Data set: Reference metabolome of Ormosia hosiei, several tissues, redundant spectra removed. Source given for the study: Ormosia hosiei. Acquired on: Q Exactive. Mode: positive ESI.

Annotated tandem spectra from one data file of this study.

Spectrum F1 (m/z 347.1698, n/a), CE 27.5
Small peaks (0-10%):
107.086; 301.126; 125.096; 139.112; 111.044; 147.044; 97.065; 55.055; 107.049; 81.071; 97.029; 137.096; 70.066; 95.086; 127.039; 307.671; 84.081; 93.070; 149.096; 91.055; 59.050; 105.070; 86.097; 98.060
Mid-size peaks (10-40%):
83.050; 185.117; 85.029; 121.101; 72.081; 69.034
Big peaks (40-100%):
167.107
C16H27O8+; most likely C16H26O8 as [M+H]+. No structure assigned. Confidence 0.93.
Fragment ions: 185.117 C10H17O3+; 167.107 C10H15O2+; 147.044 C9H7O2+; 139.112 C9H15O+; 137.096 C9H13O+; 127.039 C6H7O3+; 125.096 C8H13O+; 121.101 C9H13+; 111.044 C6H7O2+; 107.086 C8H11+; 107.049 C7H7O+; 97.065 C6H9O+; 97.029 C5H5O2+; 95.086 C7H11+; 85.029 C4H5O2+; 83.050 C5H7O+; 81.071 C6H9+; 69.034 C4H5O+; 55.055 C4H7+

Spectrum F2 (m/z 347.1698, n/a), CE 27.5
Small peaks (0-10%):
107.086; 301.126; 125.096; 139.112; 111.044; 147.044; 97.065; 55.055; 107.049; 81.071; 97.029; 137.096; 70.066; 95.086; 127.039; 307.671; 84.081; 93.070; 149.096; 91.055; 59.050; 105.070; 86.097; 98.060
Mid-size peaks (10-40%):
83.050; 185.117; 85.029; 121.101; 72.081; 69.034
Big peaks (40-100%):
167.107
C16H27O8+; most likely C16H26O8 as [M+H]+. No structure assigned. Confidence 0.93.
Fragment ions: 185.117 C10H17O3+; 167.107 C10H15O2+; 147.044 C9H7O2+; 139.112 C9H15O+; 137.096 C9H13O+; 127.039 C6H7O3+; 125.096 C8H13O+; 121.101 C9H13+; 111.044 C6H7O2+; 107.086 C8H11+; 107.049 C7H7O+; 97.065 C6H9O+; 97.029 C5H5O2+; 95.086 C7H11+; 85.029 C4H5O2+; 83.050 C5H7O+; 81.071 C6H9+; 69.034 C4H5O+; 55.055 C4H7+

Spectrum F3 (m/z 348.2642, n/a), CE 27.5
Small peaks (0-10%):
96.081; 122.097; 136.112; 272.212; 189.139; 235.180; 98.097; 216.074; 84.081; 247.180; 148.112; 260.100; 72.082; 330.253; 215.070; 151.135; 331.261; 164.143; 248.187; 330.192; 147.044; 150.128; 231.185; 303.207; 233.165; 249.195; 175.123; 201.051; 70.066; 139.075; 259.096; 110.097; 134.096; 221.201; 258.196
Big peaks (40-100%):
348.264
Tentative composition C20H34N3O2+. Confidence 0.61.
Fragment ions: 348.264 precursor; 331.261 C20H33N3O+•; 330.253 C20H32N3O+ loss of H2O; 303.207 C18H27N2O2+ loss of C2H7N; 272.212 C17H26N3+ loss of C3H8O2; 258.196 C16H24N3+ loss of C4H10O2; 247.180 C15H23N2O+; 235.180 C14H23N2O+; 233.165 C14H21N2O+; 231.185 C15H23N2+; 221.201 C14H25N2+; 189.139 C12H17N2+; 175.123 C11H15N2+; 164.143 C11H18N+; 150.128 C10H16N+; 148.112 C10H14N+; 147.044 C9H7O2+; 139.075 C8H11O2+; 136.112 C9H14N+; 134.096 C9H12N+; 122.097 C8H12N+; 110.097 C7H12N+; 98.097 C6H12N+; 96.081 C6H10N+; 84.081 C5H10N+; 72.082 C4H10N+; 70.066 C4H8N+
